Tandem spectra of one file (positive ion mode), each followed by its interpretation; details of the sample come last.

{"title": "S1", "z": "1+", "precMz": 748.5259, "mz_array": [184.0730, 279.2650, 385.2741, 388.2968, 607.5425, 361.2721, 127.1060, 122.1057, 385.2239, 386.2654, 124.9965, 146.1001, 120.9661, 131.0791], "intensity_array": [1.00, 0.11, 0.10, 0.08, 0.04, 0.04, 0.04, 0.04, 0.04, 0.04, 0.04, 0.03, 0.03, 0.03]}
Tentative composition C43H75NO7P+. Likely class: Glycerophospholipids. (p = 0.74). RT 9.4 min.
Assigned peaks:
- m/z 361.2721 C23H37O3+
- m/z 385.2741 C25H37O3+
- m/z 607.5425 C42H71O2+

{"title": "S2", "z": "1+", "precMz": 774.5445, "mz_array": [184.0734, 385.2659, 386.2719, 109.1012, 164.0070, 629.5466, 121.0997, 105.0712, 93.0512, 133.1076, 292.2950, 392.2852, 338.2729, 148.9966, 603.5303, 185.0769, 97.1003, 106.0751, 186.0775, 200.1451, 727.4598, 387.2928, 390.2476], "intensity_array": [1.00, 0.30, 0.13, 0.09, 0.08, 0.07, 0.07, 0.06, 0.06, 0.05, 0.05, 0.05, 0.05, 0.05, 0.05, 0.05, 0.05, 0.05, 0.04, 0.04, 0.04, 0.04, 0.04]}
Tentative composition C45H77NO7P+. Likely class: Glycerophospholipids. (p = 0.74). RT 9.6 min.
Assigned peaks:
- m/z 97.1003 C7H13+
- m/z 109.1012 C8H13+
- m/z 121.0997 C9H13+
- m/z 603.5303 C39H71O4+
- m/z 629.5466 C41H73O4+

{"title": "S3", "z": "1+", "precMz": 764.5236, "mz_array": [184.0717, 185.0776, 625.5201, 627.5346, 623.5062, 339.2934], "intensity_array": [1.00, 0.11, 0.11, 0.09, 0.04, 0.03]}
The ion is C43H75NO8P+. Likely class: Glycerophospholipids. (p = 0.99). RT 9.7 min.
Assigned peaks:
- m/z 625.5201 C41H69O4+
- m/z 627.5346 C41H71O4+

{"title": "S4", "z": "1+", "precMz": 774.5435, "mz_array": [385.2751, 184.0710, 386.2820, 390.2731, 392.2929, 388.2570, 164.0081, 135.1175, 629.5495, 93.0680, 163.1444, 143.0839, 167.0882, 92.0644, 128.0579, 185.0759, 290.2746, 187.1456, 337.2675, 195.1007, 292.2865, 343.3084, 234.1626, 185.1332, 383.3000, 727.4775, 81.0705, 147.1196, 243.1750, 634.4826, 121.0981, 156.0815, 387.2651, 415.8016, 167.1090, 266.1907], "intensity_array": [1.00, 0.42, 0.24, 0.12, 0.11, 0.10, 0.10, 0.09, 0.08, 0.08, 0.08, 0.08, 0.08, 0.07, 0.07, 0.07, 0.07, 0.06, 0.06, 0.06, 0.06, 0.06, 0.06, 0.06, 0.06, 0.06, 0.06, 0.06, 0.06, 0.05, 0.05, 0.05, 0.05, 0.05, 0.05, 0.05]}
The ion is C45H77NO7P+. Likely class: Glycerophospholipids. (p = 0.99). RT 9.8 min.
Assigned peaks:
- m/z 81.0705 C6H9+
- m/z 135.1175 C10H15+
- m/z 156.0815 C11H10N+
- m/z 185.1332 C14H17+
- m/z 195.1007 C11H15O3+
- m/z 243.1750 C17H23O+
- m/z 266.1907 C19H24N+
- m/z 388.2570 C24H36O4+•
- m/z 390.2731 C20H41NO4P+
- m/z 629.5495 C41H73O4+

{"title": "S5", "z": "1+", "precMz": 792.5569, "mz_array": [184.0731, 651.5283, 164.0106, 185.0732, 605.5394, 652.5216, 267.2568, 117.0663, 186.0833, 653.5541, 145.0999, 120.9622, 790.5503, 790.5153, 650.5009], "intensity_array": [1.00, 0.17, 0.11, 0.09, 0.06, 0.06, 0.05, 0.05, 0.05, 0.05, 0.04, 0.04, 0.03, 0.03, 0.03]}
The ion is C45H79NO8P+. Likely class: Glycerophospholipids. (p = 0.95). RT 10.5 min.
Assigned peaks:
- m/z 145.0999 C11H13+
- m/z 164.0106 C4H7NO4P+

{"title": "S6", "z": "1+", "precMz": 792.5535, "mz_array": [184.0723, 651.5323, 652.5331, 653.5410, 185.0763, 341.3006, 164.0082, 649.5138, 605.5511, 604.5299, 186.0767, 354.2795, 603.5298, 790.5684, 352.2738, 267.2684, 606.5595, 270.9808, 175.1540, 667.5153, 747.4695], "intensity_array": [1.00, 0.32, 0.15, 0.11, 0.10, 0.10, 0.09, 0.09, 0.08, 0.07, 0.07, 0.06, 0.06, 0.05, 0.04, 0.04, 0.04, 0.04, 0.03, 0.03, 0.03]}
The ion is C45H79NO8P+. Likely class: Glycerophospholipids. (p = 0.97). RT 13.2 min.
Assigned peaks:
- m/z 267.2684 C18H35O+
- m/z 354.2795 C24H36NO+
- m/z 604.5299 C38H70NO4+
- m/z 605.5511 C39H73O4+
- m/z 651.5323 C43H71O4+

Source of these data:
MS platform: maXis
Sample: run type: blank; method: C18 reverse phase, ESI positive, maXis Impact HD
Dataset: Antibiotic Mice All Tissue
MassIVE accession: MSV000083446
